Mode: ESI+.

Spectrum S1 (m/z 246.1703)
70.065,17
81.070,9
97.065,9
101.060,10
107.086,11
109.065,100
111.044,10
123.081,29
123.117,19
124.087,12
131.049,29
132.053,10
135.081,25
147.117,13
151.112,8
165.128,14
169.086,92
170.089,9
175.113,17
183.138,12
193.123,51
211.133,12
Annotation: Likely formula C12H20O4 ([M+NH4]+, ion C12H24NO4+). Retention time: 186 s.
Fragment ions: 81.070 = C6H9+; 97.065 = C6H9O+; 101.060 = C5H9O2+; 107.086 = C8H11+; 109.065 = C7H9O+; 111.044 = C6H7O2+; 123.081 = C8H11O+; 123.117 = C9H15+; 131.049 = C9H7O+; 135.081 = C9H11O+; 147.117 = C11H15+; 151.112 = C10H15O+; 165.128 = C11H17O+; 169.086 = C9H13O3+; 175.113 = C12H15O+; 183.138 = C11H19O2+; 193.123 = C12H17O2+; 211.133 = C12H19O3+

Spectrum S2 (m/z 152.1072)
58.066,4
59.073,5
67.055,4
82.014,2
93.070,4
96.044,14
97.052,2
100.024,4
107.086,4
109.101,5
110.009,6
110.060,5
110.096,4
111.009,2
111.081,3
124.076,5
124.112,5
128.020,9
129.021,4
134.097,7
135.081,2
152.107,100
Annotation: Composition C9H14NO+; not identified further. Retention time: 187 s.
Fragment ions: 58.066 = C3H8N+; 67.055 = C5H7+; 93.070 = C7H9+; 96.044 = C5H6NO+; 107.086 = C8H11+; 109.101 = C8H13+; 110.060 = C6H8NO+; 110.096 = C7H12N+; 111.081 = C7H11O+; 124.076 = C7H10NO+; 124.112 = C8H14N+; 134.097 = C9H12N+; 135.081 = C9H11O+; 152.107 = C9H14NO+ (precursor)

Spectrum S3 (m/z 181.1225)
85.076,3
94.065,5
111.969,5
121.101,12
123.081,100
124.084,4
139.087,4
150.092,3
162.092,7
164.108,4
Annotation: Likely formula C11H16O2 ([M+H]+, ion C11H17O2+). Retention time: 187 s.
Possible structures for C11H16O2 [M+H]+ (probability): 0.07 3,4,4-trimethyl-5-(2-oxopropyl)cyclopent-2-en-1-one, CC(=O)CC1C(=O)C=C(C)C1(C)C; 0.06 3-methyl-2-(3-oxobutyl)cyclohex-2-en-1-one, CC(=O)CCC1=C(C)CCCC1=O; 0.87 not listed
Fragment ions: 121.101 = C9H13+; 123.081 = C8H11O+

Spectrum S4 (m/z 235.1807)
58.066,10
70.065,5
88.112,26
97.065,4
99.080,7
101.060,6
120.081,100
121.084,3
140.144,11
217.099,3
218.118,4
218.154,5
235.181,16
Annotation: Likely formula C14H22N2O ([M+H]+, ion C14H23N2O+). Retention time: 189 s.
Fragment ions: 58.066 = C3H8N+; 70.065 = C4H8N+; 88.112 = C5H14N+; 97.065 = C6H9O+; 99.080 = C6H11O+; 120.081 = C8H10N+; 140.144 = C9H18N+; 218.154 = C14H20NO+; 235.181 = C14H23N2O+ (precursor)

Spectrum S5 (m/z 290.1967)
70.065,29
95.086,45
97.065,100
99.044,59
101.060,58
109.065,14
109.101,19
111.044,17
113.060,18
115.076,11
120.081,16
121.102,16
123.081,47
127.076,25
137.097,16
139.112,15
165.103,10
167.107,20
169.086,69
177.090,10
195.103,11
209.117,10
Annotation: Composition C14H28NO5+; not identified further. Retention time: 189 s.
Fragment ions: 95.086 = C7H11+; 97.065 = C6H9O+; 99.044 = C5H7O2+; 101.060 = C5H9O2+; 109.065 = C7H9O+; 109.101 = C8H13+; 111.044 = C6H7O2+; 113.060 = C6H9O2+; 115.076 = C6H11O2+; 121.102 = C9H13+; 123.081 = C8H11O+; 127.076 = C7H11O2+; 137.097 = C9H13O+; 139.112 = C9H15O+; 195.103 = C11H15O3+; 209.117 = C12H17O3+

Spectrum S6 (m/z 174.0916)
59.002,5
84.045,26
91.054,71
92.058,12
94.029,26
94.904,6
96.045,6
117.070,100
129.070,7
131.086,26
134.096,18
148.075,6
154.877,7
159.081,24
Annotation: Composition C11H12NO+; not identified further. Retention time: 193 s.
Fragment ions: 84.045 = C4H6NO+; 91.054 = C7H7+; 94.029 = C5H4NO+; 96.045 = C5H6NO+; 117.070 = C9H9+; 129.070 = C10H9+; 131.086 = C10H11+; 148.075 = C9H10NO+

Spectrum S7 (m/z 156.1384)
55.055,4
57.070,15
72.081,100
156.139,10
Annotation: Composition C9H18NO+; not identified further. Retention time: 194 s.
Fragment ions: 55.055 = C4H7+; 57.070 = C4H9+; 72.081 = C4H10N+; 156.139 = C9H18NO+ (precursor)

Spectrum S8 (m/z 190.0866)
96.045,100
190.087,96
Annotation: Composition C11H12NO2+; not identified further. Retention time: 194 s.
Fragment ions: 96.045 = C5H6NO+; 190.087 = C11H12NO2+ (precursor)

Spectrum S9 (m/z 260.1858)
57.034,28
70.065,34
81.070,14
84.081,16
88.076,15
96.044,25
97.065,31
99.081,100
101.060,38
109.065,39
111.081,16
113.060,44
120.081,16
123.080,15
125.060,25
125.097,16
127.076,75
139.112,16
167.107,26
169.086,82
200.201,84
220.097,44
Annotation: Composition C13H26NO4+; not identified further. Retention time: 194 s.
Fragment ions: 57.034 = C3H5O+; 81.070 = C6H9+; 97.065 = C6H9O+; 99.081 = C6H11O+; 101.060 = C5H9O2+; 109.065 = C7H9O+; 111.081 = C7H11O+; 113.060 = C6H9O2+; 123.080 = C8H11O+; 125.060 = C7H9O2+; 125.097 = C8H13O+; 127.076 = C7H11O2+; 139.112 = C9H15O+; 167.107 = C10H15O2+

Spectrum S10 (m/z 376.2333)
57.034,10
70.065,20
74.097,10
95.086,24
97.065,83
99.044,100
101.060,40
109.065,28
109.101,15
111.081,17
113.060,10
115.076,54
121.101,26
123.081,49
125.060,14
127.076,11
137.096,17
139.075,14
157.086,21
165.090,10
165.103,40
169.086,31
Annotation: Likely formula C18H30O7 ([M+NH4]+, ion C18H34NO7+). Retention time: 198 s.
Fragment ions: 57.034 = C3H5O+; 95.086 = C7H11+; 97.065 = C6H9O+; 99.044 = C5H7O2+; 101.060 = C5H9O2+; 109.065 = C7H9O+; 109.101 = C8H13+; 111.081 = C7H11O+; 113.060 = C6H9O2+; 115.076 = C6H11O2+; 121.101 = C9H13+; 123.081 = C8H11O+; 125.060 = C7H9O2+; 127.076 = C7H11O2+; 137.096 = C9H13O+; 139.075 = C8H11O2+; 157.086 = C8H13O3+; 165.090 = C10H13O2+; 169.086 = C9H13O3+

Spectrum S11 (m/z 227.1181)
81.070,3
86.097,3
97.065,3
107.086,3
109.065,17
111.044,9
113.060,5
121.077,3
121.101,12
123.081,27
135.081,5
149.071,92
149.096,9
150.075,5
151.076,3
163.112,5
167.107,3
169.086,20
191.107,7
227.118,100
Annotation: Composition C14H15N2O+; not identified further. Retention time: 201 s.
Fragment ions: 109.065 = C7H9O+; 123.081 = C8H11O+; 135.081 = C9H11O+; 149.071 = C8H9N2O+; 149.096 = C10H13O+; 227.118 = C14H15N2O+ (precursor)

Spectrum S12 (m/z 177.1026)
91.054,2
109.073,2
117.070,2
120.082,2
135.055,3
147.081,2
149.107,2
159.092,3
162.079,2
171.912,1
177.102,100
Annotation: Likely formula C10H12N2O ([M+H]+, ion C10H13N2O+). Retention time: 201 s.
Fragment ions: 91.054 = C7H7+; 117.070 = C9H9+; 120.082 = C8H10N+; 135.055 = C7H7N2O+; 149.107 = C9H13N2+; 159.092 = C10H11N2+; 162.079 = C9H10N2O+•; 177.102 = C10H13N2O+ (precursor)

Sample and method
Organism or sample type: Homo sapiens
Instrument: Q Exactive
Study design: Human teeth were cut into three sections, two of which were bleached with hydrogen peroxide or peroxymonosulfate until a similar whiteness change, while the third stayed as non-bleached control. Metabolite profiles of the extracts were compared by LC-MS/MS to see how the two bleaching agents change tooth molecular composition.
Treatment: hydrogen peroxide bleaching
Material: tooth crown (enamel and dentin)
Method: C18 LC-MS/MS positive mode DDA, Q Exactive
Data set: phase 3 300 human teeth samples
Tags: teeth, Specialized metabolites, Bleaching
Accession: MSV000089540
